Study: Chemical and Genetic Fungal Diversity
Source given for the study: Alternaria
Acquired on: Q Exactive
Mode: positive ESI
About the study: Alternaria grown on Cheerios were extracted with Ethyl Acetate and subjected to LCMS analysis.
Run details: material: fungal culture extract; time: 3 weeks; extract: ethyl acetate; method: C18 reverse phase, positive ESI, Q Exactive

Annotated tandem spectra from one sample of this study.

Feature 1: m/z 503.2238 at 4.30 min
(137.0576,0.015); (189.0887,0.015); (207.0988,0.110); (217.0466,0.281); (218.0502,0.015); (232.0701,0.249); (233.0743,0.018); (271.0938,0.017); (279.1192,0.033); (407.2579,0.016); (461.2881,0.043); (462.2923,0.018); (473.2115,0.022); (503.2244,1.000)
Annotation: Ion C25H36NaO9+, likely [M+Na]+ of C25H36O9; structure open.
Peaks:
- 503.2244 = C25H36NaO9+ (precursor)
- 279.1192 = C13H20NaO5+
- 271.0938 = C14H16NaO4+
- 232.0701 = C11H13NaO4+•
- 217.0466 = C10H10NaO4+
- 207.0988 = C10H16NaO3+
- 189.0887 = C10H14NaO2+
- 137.0576 = C6H10NaO2+

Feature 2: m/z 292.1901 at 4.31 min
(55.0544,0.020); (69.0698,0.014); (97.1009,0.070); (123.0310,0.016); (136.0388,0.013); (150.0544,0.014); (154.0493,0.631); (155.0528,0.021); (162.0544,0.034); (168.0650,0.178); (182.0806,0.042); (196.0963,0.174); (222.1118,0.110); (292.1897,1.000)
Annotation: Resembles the [M+H]+ spectrum of 2-hydroxy-6,6a,8,10-tetramethyl-6,7,8,9,10,10a-hexahydroisochromeno[4,3-c]pyridin-1-one (CC1CC(C)C2c3c(ccn(O)c3=O)OC(C)C2(C)C1, m/z 278.1751); the precursor differs by +CH2. Likely C17H25NO3, observed as [M+H]+. Probably one more CH2 (methylated form or homolog); the site is not known. Treat the relationship as a lead only.
Peaks:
- 292.1897 = C17H26NO3+ (precursor)
- 222.1118 = C12H16NO3+ (loss of C5H10)
- 196.0963 = C10H14NO3+ (loss of C7H12)
- 182.0806 = C9H12NO3+
- 168.0650 = C8H10NO3+
- 162.0544 = C9H8NO2+
- 154.0493 = C7H8NO3+
- 150.0544 = C8H8NO2+
- 136.0388 = C7H6NO2+

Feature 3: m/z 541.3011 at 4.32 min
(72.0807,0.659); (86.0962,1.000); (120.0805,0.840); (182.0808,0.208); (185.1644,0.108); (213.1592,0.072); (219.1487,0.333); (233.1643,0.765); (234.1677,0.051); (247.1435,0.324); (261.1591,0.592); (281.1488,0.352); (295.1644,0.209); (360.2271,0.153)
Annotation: Ion C29H41N4O6+, likely [M+H]+ of C29H40N4O6; structure open.
Peaks:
- 360.2271 = C20H30N3O3+
- 295.1644 = C15H23N2O4+
- 281.1488 = C14H21N2O4+
- 261.1591 = C15H21N2O2+
- 247.1435 = C14H19N2O2+
- 233.1643 = C14H21N2O+
- 219.1487 = C13H19N2O+
- 213.1592 = C11H21N2O2+
- 185.1644 = C10H21N2O+
- 182.0808 = C9H12NO3+
- 120.0805 = C8H10N+
- 86.0962 = C5H12N+
- 72.0807 = C4H10N+
Ranked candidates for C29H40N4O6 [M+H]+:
- 0.17 CCC(C)C(N)C(=O)NC(Cc1ccccc1)C(=O)NC(C(=O)NC(Cc1ccc(O)cc1)C(=O)O)C(C)C (in silico)
- 0.83 other

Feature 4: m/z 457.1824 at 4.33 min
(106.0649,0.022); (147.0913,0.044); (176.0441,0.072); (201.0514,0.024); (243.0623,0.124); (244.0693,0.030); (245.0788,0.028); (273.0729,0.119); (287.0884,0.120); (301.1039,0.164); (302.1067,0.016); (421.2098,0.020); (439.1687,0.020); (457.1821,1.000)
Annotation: Ion C23H30NaO8+, likely [M+Na]+ of C23H30O8; structure open.
Peaks:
- 457.1821 = C23H30NaO8+ (precursor)
- 301.1039 = C15H18NaO5+
- 287.0884 = C14H16NaO5+
- 273.0729 = C13H14NaO5+
- 245.0788 = C12H14NaO4+
- 244.0693 = C12H13NaO4+•
- 243.0623 = C12H12NaO4+
- 201.0514 = C10H10NaO3+
- 176.0441 = C8H9NaO3+•

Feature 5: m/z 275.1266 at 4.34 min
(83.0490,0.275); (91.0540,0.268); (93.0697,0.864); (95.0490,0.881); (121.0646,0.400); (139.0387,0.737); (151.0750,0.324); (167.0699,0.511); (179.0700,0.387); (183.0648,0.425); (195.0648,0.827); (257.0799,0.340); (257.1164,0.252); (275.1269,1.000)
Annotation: Ion formula C16H19O4+; adduct and structure open.
Peaks:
- 275.1269 = C16H19O4+ (precursor)
- 257.1164 = C16H17O3+ (loss of H2O)
- 195.0648 = C10H11O4+ (loss of C6H8)
- 183.0648 = C9H11O4+ (loss of C7H8)
- 179.0700 = C10H11O3+ (loss of C6H8O)
- 167.0699 = C9H11O3+
- 151.0750 = C9H11O2+
- 139.0387 = C7H7O3+
- 121.0646 = C8H9O+
- 95.0490 = C6H7O+
- 93.0697 = C7H9+
- 91.0540 = C7H7+
- 83.0490 = C5H7O+

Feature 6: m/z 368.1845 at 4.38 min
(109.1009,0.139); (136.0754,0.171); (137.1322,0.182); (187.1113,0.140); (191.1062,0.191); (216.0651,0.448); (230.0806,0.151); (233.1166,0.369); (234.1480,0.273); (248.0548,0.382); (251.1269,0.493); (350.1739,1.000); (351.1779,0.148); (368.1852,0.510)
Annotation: Ion formula C22H26NO4+; adduct and structure open. Possibly formed in the source.
Peaks:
- 368.1852 = C22H26NO4+ (precursor)
- 350.1739 = C22H24NO3+ (loss of H2O)
- 251.1269 = C14H19O4+
- 234.1480 = C14H20NO2+
- 233.1166 = C14H17O3+
- 230.0806 = C13H12NO3+
- 216.0651 = C12H10NO3+
- 191.1062 = C12H15O2+
- 187.1113 = C13H15O+
- 137.1322 = C10H17+
- 136.0754 = C8H10NO+
- 109.1009 = C8H13+

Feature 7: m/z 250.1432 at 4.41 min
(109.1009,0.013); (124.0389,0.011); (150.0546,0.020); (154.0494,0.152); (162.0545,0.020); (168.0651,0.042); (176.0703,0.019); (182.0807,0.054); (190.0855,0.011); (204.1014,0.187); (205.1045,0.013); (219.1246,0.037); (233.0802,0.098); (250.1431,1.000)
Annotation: Ion formula C14H20NO3+; adduct and structure open.
Peaks:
- 250.1431 = C14H20NO3+ (precursor)
- 219.1246 = C13H17NO2+•
- 204.1014 = C12H14NO2+ (loss of C2H6O)
- 190.0855 = C11H12NO2+ (loss of C3H8O)
- 182.0807 = C9H12NO3+ (loss of C5H8)
- 176.0703 = C10H10NO2+ (loss of C4H10O)
- 168.0651 = C8H10NO3+ (loss of C6H10)
- 162.0545 = C9H8NO2+ (loss of C5H12O)
- 154.0494 = C7H8NO3+ (loss of C7H12)
- 150.0546 = C8H8NO2+
- 124.0389 = C6H6NO2+
- 109.1009 = C8H13+

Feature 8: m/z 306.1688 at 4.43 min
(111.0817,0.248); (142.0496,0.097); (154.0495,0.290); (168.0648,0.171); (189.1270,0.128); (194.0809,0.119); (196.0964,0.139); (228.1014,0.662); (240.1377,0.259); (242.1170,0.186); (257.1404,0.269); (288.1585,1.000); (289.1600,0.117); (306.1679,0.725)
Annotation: Ion formula probably C17H24NO4+.
Peaks:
- 306.1679 = C17H24NO4+ (precursor)
- 288.1585 = C17H22NO3+ (loss of H2O)
- 257.1404 = C16H19NO2+•
- 242.1170 = C15H16NO2+ (loss of C2H8O2)
- 240.1377 = C16H18NO+ (loss of CH6O3)
- 228.1014 = C14H14NO2+ (loss of C3H10O2)
- 196.0964 = C10H14NO3+
- 194.0809 = C10H12NO3+
- 189.1270 = C13H17O+
- 168.0648 = C8H10NO3+
- 154.0495 = C7H8NO3+
- 142.0496 = C6H8NO3+

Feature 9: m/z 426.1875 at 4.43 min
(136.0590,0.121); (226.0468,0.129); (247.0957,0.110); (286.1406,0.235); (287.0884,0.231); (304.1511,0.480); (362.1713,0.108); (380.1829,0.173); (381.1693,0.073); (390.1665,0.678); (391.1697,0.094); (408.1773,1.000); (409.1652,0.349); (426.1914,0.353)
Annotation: Ion C22H29NNaO6+, likely [M+Na]+ of C22H29NO6; structure open. Another ion of the same compound would help confirm this.
Peaks:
- 426.1914 = C22H29NNaO6+ (precursor)
- 408.1773 = C22H27NNaO5+ (loss of H2O)
- 380.1829 = C21H27NNaO4+ (loss of CH2O2)
- 362.1713 = C21H25NNaO3+ (loss of CH2O2 + H2O)
- 304.1511 = C15H23NNaO4+
- 287.0884 = C14H16NaO5+
- 286.1406 = C15H21NNaO3+
- 247.0957 = C14H15O4+
- 226.0468 = C11H9NNaO3+

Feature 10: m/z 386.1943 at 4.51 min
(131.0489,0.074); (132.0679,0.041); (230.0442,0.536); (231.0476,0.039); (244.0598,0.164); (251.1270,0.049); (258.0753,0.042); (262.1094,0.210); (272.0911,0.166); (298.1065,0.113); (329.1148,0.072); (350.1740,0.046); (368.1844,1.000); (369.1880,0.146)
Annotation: Ion C22H28NO5+, likely [M+H]+ of C22H27NO5; structure open.
Peaks:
- 368.1844 = C22H26NO4+ (loss of H2O)
- 350.1740 = C22H24NO3+ (loss of 2 H2O)
- 298.1065 = C17H16NO4+ (loss of C5H12O)
- 272.0911 = C15H14NO4+
- 258.0753 = C14H12NO4+
- 251.1270 = C14H19O4+
- 244.0598 = C13H10NO4+
- 230.0442 = C12H8NO4+
- 131.0489 = C9H7O+

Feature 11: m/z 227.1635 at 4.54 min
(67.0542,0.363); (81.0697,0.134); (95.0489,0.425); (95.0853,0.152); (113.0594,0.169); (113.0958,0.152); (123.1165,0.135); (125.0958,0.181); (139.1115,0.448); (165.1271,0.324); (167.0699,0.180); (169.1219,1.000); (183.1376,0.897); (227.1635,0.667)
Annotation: Ion formula C13H23O3+; adduct and structure open.
Peaks:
- 227.1635 = C13H23O3+ (precursor)
- 183.1376 = C11H19O2+ (loss of C2H4O)
- 169.1219 = C10H17O2+ (loss of C3H6O)
- 165.1271 = C11H17O+ (loss of C2H6O2)
- 139.1115 = C9H15O+ (loss of C4H8O2)
- 125.0958 = C8H13O+
- 123.1165 = C9H15+
- 113.0958 = C7H13O+
- 113.0594 = C6H9O2+
- 95.0853 = C7H11+
- 95.0489 = C6H7O+
- 81.0697 = C6H9+
- 67.0542 = C5H7+

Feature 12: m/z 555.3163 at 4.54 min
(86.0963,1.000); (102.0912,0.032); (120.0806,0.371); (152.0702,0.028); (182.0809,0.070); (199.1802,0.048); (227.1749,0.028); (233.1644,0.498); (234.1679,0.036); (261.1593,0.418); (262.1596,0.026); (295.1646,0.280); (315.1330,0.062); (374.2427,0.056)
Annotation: Ion C30H43N4O6+, likely [M+H]+ of C30H42N4O6; structure open. Likely class: Polypeptides.
Peaks:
- 374.2427 = C21H32N3O3+
- 315.1330 = C17H19N2O4+
- 295.1646 = C15H23N2O4+
- 261.1593 = C15H21N2O2+
- 233.1644 = C14H21N2O+
- 199.1802 = C11H23N2O+
- 182.0809 = C9H12NO3+
- 120.0806 = C8H10N+
- 86.0963 = C5H12N+
Ranked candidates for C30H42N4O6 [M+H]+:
- 0.07 CC(C)CC(NC(=O)C(N)Cc1ccccc1)C(=O)NC(CC(C)C)C(=O)NC(Cc1ccc(O)cc1)C(=O)O (in silico)
- 0.04 CCC(C)C(NC(=O)C(N)Cc1ccccc1)C(=O)NC(CC(C)C)C(=O)NC(Cc1ccc(O)cc1)C(=O)O (in silico)
- 0.89 other
